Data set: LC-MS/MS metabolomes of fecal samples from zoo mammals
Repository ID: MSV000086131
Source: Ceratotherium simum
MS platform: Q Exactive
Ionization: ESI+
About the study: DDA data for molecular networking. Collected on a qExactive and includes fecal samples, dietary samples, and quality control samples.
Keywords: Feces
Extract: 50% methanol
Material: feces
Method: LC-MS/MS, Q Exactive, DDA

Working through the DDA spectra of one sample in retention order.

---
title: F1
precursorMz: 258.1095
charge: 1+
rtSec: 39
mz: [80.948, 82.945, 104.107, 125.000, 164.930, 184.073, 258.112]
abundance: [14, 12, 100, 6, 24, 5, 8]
Composition C8H21NO6P+; not identified further. Class: Glycerophospholipids.
Fragment ions: 104.107 = C5H14NO+; 125.000 = C2H6O4P+; 184.073 = C5H15NO4P+ loss of C3H6O2; 258.112 = precursor

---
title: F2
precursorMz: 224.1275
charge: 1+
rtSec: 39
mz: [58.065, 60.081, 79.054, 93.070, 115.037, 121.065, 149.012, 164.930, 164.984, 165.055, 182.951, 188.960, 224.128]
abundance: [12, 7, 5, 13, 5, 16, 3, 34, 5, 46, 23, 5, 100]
Composition C12H18NO3+; not identified further.
Fragment ions: 58.065 = C3H8N+; 60.081 = C3H10N+; 79.054 = C6H7+; 93.070 = C7H9+; 121.065 = C8H9O+; 165.055 = C9H9O3+ loss of C3H9N; 224.128 = precursor

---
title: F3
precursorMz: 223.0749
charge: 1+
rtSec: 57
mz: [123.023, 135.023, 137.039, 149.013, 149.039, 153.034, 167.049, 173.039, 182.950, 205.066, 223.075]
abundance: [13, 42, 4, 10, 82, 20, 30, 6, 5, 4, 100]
Level 4: C15H11O2+.
Fragment ions: 167.049 = C12H7O+ loss of C3H4O; 205.066 = C15H9O+ loss of H2O; 223.075 = precursor

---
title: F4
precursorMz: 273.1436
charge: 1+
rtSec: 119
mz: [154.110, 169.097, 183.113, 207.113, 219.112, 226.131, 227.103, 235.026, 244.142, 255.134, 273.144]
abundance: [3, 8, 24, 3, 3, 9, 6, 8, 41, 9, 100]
C12H21N2O5+; most likely C12H20N2O5 as [M+H]+. No structure assigned.
Fragment ions: 169.097 = C8H13N2O2+; 183.113 = C9H15N2O2+ loss of C3H6O3; 207.113 = C11H15N2O2+ loss of CH6O3; 219.112 = C12H15N2O2+ loss of 3 H2O; 226.131 = C11H18N2O3+•; 227.103 = C10H15N2O4+ loss of C2H6O; 255.134 = C12H19N2O4+ loss of H2O; 273.144 = precursor

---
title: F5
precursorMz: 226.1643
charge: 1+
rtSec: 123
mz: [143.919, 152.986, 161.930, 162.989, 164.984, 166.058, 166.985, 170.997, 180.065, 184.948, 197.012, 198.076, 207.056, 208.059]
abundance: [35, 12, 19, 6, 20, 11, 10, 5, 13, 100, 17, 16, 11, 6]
Unknown.

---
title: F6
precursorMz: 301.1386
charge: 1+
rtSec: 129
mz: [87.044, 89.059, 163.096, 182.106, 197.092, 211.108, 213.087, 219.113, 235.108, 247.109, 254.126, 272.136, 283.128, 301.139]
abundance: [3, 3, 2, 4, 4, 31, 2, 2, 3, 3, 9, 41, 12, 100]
C13H21N2O6+; most likely C13H20N2O6 as [M+H]+. No structure assigned.
Fragment ions: 87.044 = C4H7O2+; 89.059 = C4H9O2+; 163.096 = C7H15O4+; 197.092 = C9H13N2O3+; 211.108 = C10H15N2O3+ loss of C3H6O3; 213.087 = C9H13N2O4+ loss of C4H8O2; 219.113 = C12H15N2O2+ loss of CH6O4; 235.108 = C12H15N2O3+ loss of CH6O3; 247.109 = C13H15N2O3+ loss of 3 H2O; 254.126 = C12H18N2O4+•; 272.136 = C12H20N2O5+•; 283.128 = C13H19N2O5+ loss of H2O; 301.139 = precursor

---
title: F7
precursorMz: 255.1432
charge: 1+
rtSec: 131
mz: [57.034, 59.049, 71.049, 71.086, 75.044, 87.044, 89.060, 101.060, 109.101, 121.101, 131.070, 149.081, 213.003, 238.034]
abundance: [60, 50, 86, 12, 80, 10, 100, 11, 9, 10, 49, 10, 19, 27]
C10H23O7+; most likely C10H22O7 as [M+H]+. No structure assigned.
Fragment ions: 57.034 = C3H5O+; 59.049 = C3H7O+; 71.049 = C4H7O+; 71.086 = C5H11+; 75.044 = C3H7O2+; 87.044 = C4H7O2+; 89.060 = C4H9O2+; 101.060 = C5H9O2+; 109.101 = C8H13+; 121.101 = C9H13+; 131.070 = C6H11O3+; 149.081 = C6H13O4+
Ranked candidates for C10H22O7 [M+H]+: COCC(O)COCC(O)COCC(O)CO (0.33); COC(COC(CO)CO)COC(CO)CO (0.03); something else (0.64)

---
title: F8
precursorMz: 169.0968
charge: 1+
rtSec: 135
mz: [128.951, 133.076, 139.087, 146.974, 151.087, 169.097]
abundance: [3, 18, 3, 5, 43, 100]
C8H13N2O2+; most likely C8H12N2O2 as [M+H]+. No structure assigned.
Fragment ions: 133.076 = C8H9N2+ loss of 2 H2O; 139.087 = C7H11N2O+ loss of CH2O; 151.087 = C8H11N2O+ loss of H2O; 169.097 = precursor
Ranked candidates for C8H12N2O2 [M+H]+: 2-[5-(2-hydroxyethyl)pyrazin-2-yl]ethanol, OCCc1cnc(CCO)cn1 (0.34); 2-[3-(2-hydroxyethyl)pyrazin-2-yl]ethanol, OCCc1nccnc1CCO (0.25); something else (0.41)

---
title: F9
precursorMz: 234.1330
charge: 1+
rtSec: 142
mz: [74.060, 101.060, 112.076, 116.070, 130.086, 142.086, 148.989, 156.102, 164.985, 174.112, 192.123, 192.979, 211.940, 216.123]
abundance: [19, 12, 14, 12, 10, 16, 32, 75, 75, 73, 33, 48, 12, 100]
C10H20NO5+; most likely C10H19NO5 as [M+H]+. No structure assigned.
Fragment ions: 74.060 = C3H8NO+; 101.060 = C5H9O2+; 112.076 = C6H10NO+; 116.070 = C5H10NO2+; 130.086 = C6H12NO2+; 142.086 = C7H12NO2+ loss of C3H8O3; 156.102 = C8H14NO2+ loss of C2H6O3; 174.112 = C8H16NO3+ loss of C2H4O2; 192.123 = C8H18NO4+ loss of C2H2O; 216.123 = C10H18NO4+ loss of H2O

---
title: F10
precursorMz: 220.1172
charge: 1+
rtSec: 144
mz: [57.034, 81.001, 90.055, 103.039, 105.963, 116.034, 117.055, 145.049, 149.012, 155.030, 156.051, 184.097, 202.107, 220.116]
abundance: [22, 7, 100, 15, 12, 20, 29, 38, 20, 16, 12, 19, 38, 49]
Composition C9H18NO5+; not identified further.
Fragment ions: 57.034 = C3H5O+; 90.055 = C3H8NO2+; 103.039 = C4H7O3+; 116.034 = C4H6NO3+; 117.055 = C5H9O3+; 145.049 = C6H9O4+ loss of C3H9NO; 184.097 = C9H14NO3+ loss of 2 H2O; 202.107 = C9H16NO4+ loss of H2O; 220.116 = precursor
Ranked candidates for C9H17NO5 [M+H]+: pantothenic acid, CC(C)(CO)C(O)C(=O)NCCC(=O)O (0.35); COC(=O)CNC(=O)C(O)C(C)(C)CO (0.05); something else (0.60)

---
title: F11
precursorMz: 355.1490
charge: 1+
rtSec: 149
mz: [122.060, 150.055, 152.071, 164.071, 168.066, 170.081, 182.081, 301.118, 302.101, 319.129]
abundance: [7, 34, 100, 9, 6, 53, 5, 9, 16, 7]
C16H23N2O7+; most likely C16H22N2O7 as [M+H]+. No structure assigned.
Fragment ions: 122.060 = C7H8NO+; 150.055 = C8H8NO2+; 152.071 = C8H10NO2+; 164.071 = C9H10NO2+; 168.066 = C8H10NO3+; 170.081 = C8H12NO3+; 182.081 = C9H12NO3+; 301.118 = C16H17N2O4+ loss of 3 H2O; 302.101 = C16H16NO5+ loss of 2 H2O + NH3; 319.129 = C16H19N2O5+ loss of 2 H2O

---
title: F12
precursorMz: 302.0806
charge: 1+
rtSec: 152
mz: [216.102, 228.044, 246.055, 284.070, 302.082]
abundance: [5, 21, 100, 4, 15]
The ion is best explained as C19H12NO3+.
Fragment ions: 284.070 = C19H10NO2+ loss of H2O; 302.082 = precursor

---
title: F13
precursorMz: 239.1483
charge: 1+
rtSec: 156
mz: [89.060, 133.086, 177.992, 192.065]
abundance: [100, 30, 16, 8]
Composition C10H23O6+; not identified further. Class: Organooxygen compounds. Possibly formed in the source.
Fragment ions: 89.060 = C4H9O2+; 133.086 = C6H13O3+

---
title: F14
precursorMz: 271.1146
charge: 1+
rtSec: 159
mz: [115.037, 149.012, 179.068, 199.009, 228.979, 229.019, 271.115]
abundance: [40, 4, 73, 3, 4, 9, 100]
C11H20NaO6+; most likely C11H20O6 as [M+Na]+. No structure assigned.
Fragment ions: 115.037 = C3H8NaO3+; 179.068 = C8H12NaO3+ loss of C3H8O3; 271.115 = precursor

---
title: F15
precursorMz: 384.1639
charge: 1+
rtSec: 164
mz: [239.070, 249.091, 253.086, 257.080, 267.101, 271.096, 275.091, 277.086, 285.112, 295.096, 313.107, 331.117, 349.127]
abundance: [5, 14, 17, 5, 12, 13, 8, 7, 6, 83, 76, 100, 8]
C18H26NO8+; most likely C18H22O8 as [M+NH4]+. No structure assigned.
Fragment ions: 239.070 = C15H11O3+; 249.091 = C17H13O2+; 253.086 = C16H13O3+; 257.080 = C15H13O4+; 267.101 = C17H15O3+; 271.096 = C16H15O4+; 275.091 = C15H15O5+; 285.112 = C17H17O4+ loss of CH9NO4; 295.096 = C18H15O4+ loss of H11NO4; 313.107 = C18H17O5+ loss of H9NO3; 331.117 = C18H19O6+ loss of 2 H2O + NH3; 349.127 = C18H21O7+ loss of H2O + NH3
Ranked candidates for C18H22O8 [M+NH4]+: 3-[2,3,4-tris(2-carboxyethyl)phenyl]propanoic acid, O=C(O)CCc1ccc(CCC(=O)O)c(CCC(=O)O)c1CCC(=O)O (0.07); OCc1c(-c2c(CO)c(CO)c(CO)c(CO)c2CO)ccc(O)c1O (0.04); something else (0.89)

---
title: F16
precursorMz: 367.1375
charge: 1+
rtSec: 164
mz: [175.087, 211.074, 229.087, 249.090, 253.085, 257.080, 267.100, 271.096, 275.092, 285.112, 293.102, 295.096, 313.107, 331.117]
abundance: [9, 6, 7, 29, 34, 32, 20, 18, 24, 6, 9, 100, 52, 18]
C18H23O8+; most likely C18H22O8 as [M+H]+. No structure assigned.
Fragment ions: 229.087 = C14H13O3+; 249.090 = C17H13O2+; 253.085 = C16H13O3+; 257.080 = C15H13O4+; 271.096 = C16H15O4+ loss of C2H8O4; 275.092 = C15H15O5+ loss of C3H8O3; 285.112 = C17H17O4+ loss of CH6O4; 293.102 = C15H17O6+ loss of C3H6O2; 295.096 = C18H15O4+ loss of H8O4; 313.107 = C18H17O5+ loss of 3 H2O; 331.117 = C18H19O6+ loss of 2 H2O
Ranked candidates for C18H22O8 [M+H]+: 3-[2,3,4-tris(2-carboxyethyl)phenyl]propanoic acid, O=C(O)CCc1ccc(CCC(=O)O)c(CCC(=O)O)c1CCC(=O)O (0.06); OCc1c(-c2c(CO)c(CO)c(CO)c(CO)c2CO)ccc(O)c1O (0.04); something else (0.90)

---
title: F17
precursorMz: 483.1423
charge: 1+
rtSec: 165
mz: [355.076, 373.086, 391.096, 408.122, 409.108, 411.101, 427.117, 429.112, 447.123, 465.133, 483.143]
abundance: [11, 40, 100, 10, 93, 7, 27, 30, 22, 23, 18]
Precursor ion composition C29H23O7+; no structure assigned.
Fragment ions: 391.096 = C26H15O4+ loss of C3H8O3; 408.122 = C23H20O7+•; 409.108 = C26H17O5+ loss of C3H6O2; 411.101 = C29H15O3+ loss of H8O4; 427.117 = C26H19O6+ loss of C3H4O; 429.112 = C29H17O4+ loss of 3 H2O; 447.123 = C29H19O5+ loss of 2 H2O; 465.133 = C29H21O6+ loss of H2O; 483.143 = precursor

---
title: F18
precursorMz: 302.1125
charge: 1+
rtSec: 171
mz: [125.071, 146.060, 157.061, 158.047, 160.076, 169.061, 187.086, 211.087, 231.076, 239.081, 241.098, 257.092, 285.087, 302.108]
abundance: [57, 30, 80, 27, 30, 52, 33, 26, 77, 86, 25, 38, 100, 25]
Composition C15H16N3O4+; not identified further.
Fragment ions: 125.071 = C6H9N2O+; 146.060 = C9H8NO+; 157.061 = C6H9N2O3+; 158.047 = C9H6N2O+•; 160.076 = C10H10NO+; 169.061 = C7H9N2O3+; 187.086 = C11H11N2O+; 211.087 = C13H11N2O+ loss of C2H5NO3; 231.076 = C12H11N2O3+ loss of C3H5NO; 239.081 = C14H11N2O2+ loss of CH5NO2; 257.092 = C14H13N2O3+ loss of CH3NO; 285.087 = C15H13N2O4+ loss of NH3

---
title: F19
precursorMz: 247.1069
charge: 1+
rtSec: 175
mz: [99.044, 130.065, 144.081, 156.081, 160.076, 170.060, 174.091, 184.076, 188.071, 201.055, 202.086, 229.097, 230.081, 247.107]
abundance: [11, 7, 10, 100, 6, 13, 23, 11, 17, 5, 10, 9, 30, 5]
C13H15N2O3+; most likely C13H14N2O3 as [M+H]+. No structure assigned.
Fragment ions: 99.044 = C5H7O2+; 130.065 = C9H8N+; 144.081 = C10H10N+; 156.081 = C11H10N+ loss of C2H5NO3; 160.076 = C10H10NO+ loss of C3H5NO2; 170.060 = C11H8NO+ loss of C2H7NO2; 174.091 = C11H12NO+ loss of C2H3NO2; 184.076 = C12H10NO+ loss of CH5NO2; 188.071 = C11H10NO2+ loss of C2H5NO; 201.055 = C12H9O3+ loss of CH6N2; 202.086 = C12H12NO2+ loss of CH3NO; 229.097 = C13H13N2O2+ loss of H2O; 230.081 = C13H12NO3+ loss of NH3; 247.107 = precursor
Ranked candidates for C13H14N2O3 [M+H]+: O=C(O)C1Cc2c([nH]c3ccccc23)C(CO)N1 (0.43); 2-amino-5-(1H-indol-3-yl)-4-oxopentanoic acid, NC(CC(=O)Cc1c[nH]c2ccccc12)C(=O)O (0.04); something else (0.53)

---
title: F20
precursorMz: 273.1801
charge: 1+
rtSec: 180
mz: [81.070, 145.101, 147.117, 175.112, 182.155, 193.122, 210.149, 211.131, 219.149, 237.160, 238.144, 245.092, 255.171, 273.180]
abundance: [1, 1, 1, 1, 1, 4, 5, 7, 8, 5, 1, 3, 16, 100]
Composition C13H25N2O4+; not identified further.
Fragment ions: 81.070 = C6H9+; 145.101 = C11H13+; 147.117 = C11H15+; 175.112 = C12H15O+ loss of CH10N2O3; 182.155 = C11H20NO+ loss of C2H5NO3; 193.122 = C12H17O2+ loss of CH8N2O2; 210.149 = C12H20NO2+ loss of CH5NO2; 219.149 = C13H19N2O+ loss of 3 H2O; 237.160 = C13H21N2O2+ loss of 2 H2O; 238.144 = C13H20NO3+ loss of H2O + NH3; 255.171 = C13H23N2O3+ loss of H2O; 273.180 = precursor

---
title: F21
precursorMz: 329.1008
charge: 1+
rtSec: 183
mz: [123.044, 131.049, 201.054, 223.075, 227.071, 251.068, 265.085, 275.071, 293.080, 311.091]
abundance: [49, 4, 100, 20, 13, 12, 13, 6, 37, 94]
C18H17O6+; most likely C18H16O6 as [M+H]+. No structure assigned.
Fragment ions: 123.044 = C7H7O2+; 131.049 = C9H7O+; 201.054 = C12H9O3+; 223.075 = C15H11O2+; 265.085 = C17H13O3+ loss of CH2O2 + H2O; 293.080 = C18H13O4+ loss of 2 H2O; 311.091 = C18H15O5+ loss of H2O

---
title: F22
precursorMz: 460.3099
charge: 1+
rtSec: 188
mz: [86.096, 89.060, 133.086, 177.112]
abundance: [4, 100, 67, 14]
C20H46NO10+; most likely C20H42O10 as [M+NH4]+. No structure assigned. Class: Organooxygen compounds.
Fragment ions: 89.060 = C4H9O2+; 133.086 = C6H13O3+; 177.112 = C8H17O4+
Ranked candidates for C20H42O10 [M+NH4]+: OCCOCCOCCOCCOCCCCOCCOCCOCCOCCO (0.48); PEG-10EO, CCOCCOCCOCCOCCOCCOCCOCCOCCOCCO (0.08); something else (0.44)

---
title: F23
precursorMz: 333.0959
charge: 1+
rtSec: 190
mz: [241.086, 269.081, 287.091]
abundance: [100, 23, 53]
C17H17O7+; most likely C17H16O7 as [M+H]+. No structure assigned.
Fragment ions: 241.086 = C15H13O3+ loss of C2H4O4; 269.081 = C16H13O4+ loss of CH2O2 + H2O; 287.091 = C16H15O5+ loss of CH2O2

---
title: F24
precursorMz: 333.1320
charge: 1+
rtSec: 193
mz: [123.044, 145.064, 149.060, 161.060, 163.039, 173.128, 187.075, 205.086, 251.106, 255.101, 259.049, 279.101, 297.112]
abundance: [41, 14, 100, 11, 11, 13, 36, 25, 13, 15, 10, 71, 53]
Composition C18H21O6+; not identified further.
Fragment ions: 123.044 = C7H7O2+; 145.064 = C10H9O+; 149.060 = C9H9O2+; 161.060 = C10H9O2+; 163.039 = C9H7O3+; 187.075 = C12H11O2+; 205.086 = C12H13O3+; 251.106 = C17H15O2+ loss of CH6O4; 279.101 = C18H15O3+ loss of 3 H2O; 297.112 = C18H17O4+ loss of 2 H2O

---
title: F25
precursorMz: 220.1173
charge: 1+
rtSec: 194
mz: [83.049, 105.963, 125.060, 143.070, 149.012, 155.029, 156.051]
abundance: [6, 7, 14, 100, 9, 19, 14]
C9H18NO5+; most likely C9H14O5 as [M+NH4]+. No structure assigned.
Fragment ions: 83.049 = C5H7O+; 125.060 = C7H9O2+ loss of C2H9NO3; 143.070 = C7H11O3+ loss of C2H7NO2

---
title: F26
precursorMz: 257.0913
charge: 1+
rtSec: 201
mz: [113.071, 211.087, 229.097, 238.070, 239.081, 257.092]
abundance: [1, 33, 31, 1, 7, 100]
C14H13N2O3+; most likely C14H12N2O3 as [M+H]+. No structure assigned.
Fragment ions: 211.087 = C13H11N2O+ loss of CH2O2; 229.097 = C13H13N2O2+ loss of CO; 239.081 = C14H11N2O2+ loss of H2O; 257.092 = precursor

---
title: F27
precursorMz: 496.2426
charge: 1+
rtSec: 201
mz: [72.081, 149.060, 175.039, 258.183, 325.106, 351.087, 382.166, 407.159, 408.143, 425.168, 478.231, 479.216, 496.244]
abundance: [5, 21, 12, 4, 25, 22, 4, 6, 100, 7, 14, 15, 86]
C27H34N3O6+; most likely C27H33N3O6 as [M+H]+. No structure assigned.
Fragment ions: 72.081 = C4H10N+; 149.060 = C9H9O2+; 175.039 = C10H7O3+; 325.106 = C19H17O5+; 351.087 = C20H15O6+; 382.166 = C22H24NO5+; 408.143 = C23H22NO6+ loss of C4H12N2; 479.216 = C27H31N2O6+ loss of NH3; 496.244 = precursor
Ranked candidates for C27H33N3O6 [M+H]+: COc1ccc2cc1Oc1cc(cc(OC)c1O)C=CC(=O)NCCCCNCCCNC(=O)C=C2 (0.07); COc1cc2ccc1Oc1cc(cc(OC)c1O)C=CC(=O)NCCCCNCCCNC(=O)C=C2 (in silico) (0.05); COc1c2ccc(c1OC)Oc1cc(ccc1O)C=CC(=O)NCCCNCCCCNC(=O)C=C2 (0.04); something else (0.84)

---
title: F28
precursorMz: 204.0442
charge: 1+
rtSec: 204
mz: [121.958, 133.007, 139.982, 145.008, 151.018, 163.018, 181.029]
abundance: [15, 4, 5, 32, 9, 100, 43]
Composition C14H6NO+; not identified further. Possibly formed in the source.

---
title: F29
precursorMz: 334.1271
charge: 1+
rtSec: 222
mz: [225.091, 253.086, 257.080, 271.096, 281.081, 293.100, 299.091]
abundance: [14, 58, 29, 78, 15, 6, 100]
Composition C17H20NO6+; not identified further.
Fragment ions: 225.091 = C15H13O2+; 253.086 = C16H13O3+ loss of CH7NO3; 257.080 = C15H13O4+ loss of C2H7NO2; 271.096 = C16H15O4+ loss of CH5NO2; 281.081 = C17H13O4+ loss of 2 H2O + NH3; 299.091 = C17H15O5+ loss of H2O + NH3

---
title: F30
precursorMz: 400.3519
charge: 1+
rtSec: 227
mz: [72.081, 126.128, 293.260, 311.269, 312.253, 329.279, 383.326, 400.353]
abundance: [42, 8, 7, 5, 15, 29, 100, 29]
C22H46N3O3+; most likely C22H45N3O3 as [M+H]+. No structure assigned.
Fragment ions: 72.081 = C4H10N+; 126.128 = C8H16N+; 311.269 = C18H35N2O2+ loss of C4H11NO; 312.253 = C18H34NO3+ loss of C4H12N2; 329.279 = C18H37N2O3+ loss of C4H9N; 383.326 = C22H43N2O3+ loss of NH3; 400.353 = precursor
Ranked candidates for C22H45N3O3 [M+H]+: NCCCCNCCCCNC(=O)CCCCCCCCCCCCC(=O)O (in silico) (0.12); NCCCCNCCCNC(=O)CCCCCCCCCCCCCC(=O)O (in silico) (0.03); something else (0.85)

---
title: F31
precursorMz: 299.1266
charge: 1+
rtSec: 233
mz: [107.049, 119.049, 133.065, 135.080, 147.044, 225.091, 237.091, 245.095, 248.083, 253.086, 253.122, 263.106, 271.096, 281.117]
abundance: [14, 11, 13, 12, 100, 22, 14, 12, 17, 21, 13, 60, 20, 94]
Composition C18H19O4+; not identified further.
Fragment ions: 107.049 = C7H7O+; 119.049 = C8H7O+; 133.065 = C9H9O+; 135.080 = C9H11O+; 147.044 = C9H7O2+; 225.091 = C15H13O2+ loss of C3H6O2; 237.091 = C16H13O2+ loss of C2H6O2; 245.095 = C18H13O+ loss of 3 H2O; 248.083 = C17H12O2+•; 253.086 = C16H13O3+ loss of C2H6O; 253.122 = C17H17O2+ loss of CH2O2; 263.106 = C18H15O2+ loss of 2 H2O; 271.096 = C16H15O4+ loss of C2H4; 281.117 = C18H17O3+ loss of H2O

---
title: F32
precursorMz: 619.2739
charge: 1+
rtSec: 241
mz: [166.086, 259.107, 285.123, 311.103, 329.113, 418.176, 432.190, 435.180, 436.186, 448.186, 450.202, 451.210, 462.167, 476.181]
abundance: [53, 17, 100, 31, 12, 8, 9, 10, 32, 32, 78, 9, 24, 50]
C33H39N4O8+; most likely C33H38N4O8 as [M+H]+. No structure assigned.
Fragment ions: 166.086 = C9H12NO2+; 259.107 = C14H15N2O3+; 285.123 = C16H17N2O3+; 311.103 = C17H15N2O4+; 329.113 = C17H17N2O5+; 418.176 = C24H24N3O4+; 435.180 = C26H27O6+; 436.186 = C24H26N3O5+; 448.186 = C25H26N3O5+; 450.202 = C25H28N3O5+; 462.167 = C25H24N3O6+; 476.181 = C26H26N3O6+

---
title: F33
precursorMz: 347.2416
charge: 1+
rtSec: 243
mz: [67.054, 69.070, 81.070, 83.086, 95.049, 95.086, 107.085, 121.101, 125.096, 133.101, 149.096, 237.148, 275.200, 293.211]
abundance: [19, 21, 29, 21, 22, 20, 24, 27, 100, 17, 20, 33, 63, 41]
C18H35O6+; most likely C18H34O6 as [M+H]+. No structure assigned.
Fragment ions: 67.054 = C5H7+; 69.070 = C5H9+; 81.070 = C6H9+; 83.086 = C6H11+; 95.049 = C6H7O+; 95.086 = C7H11+; 107.085 = C8H11+; 121.101 = C9H13+; 125.096 = C8H13O+; 133.101 = C10H13+; 149.096 = C10H13O+; 275.200 = C18H27O2+ loss of H8O4; 293.211 = C18H29O3+ loss of 3 H2O
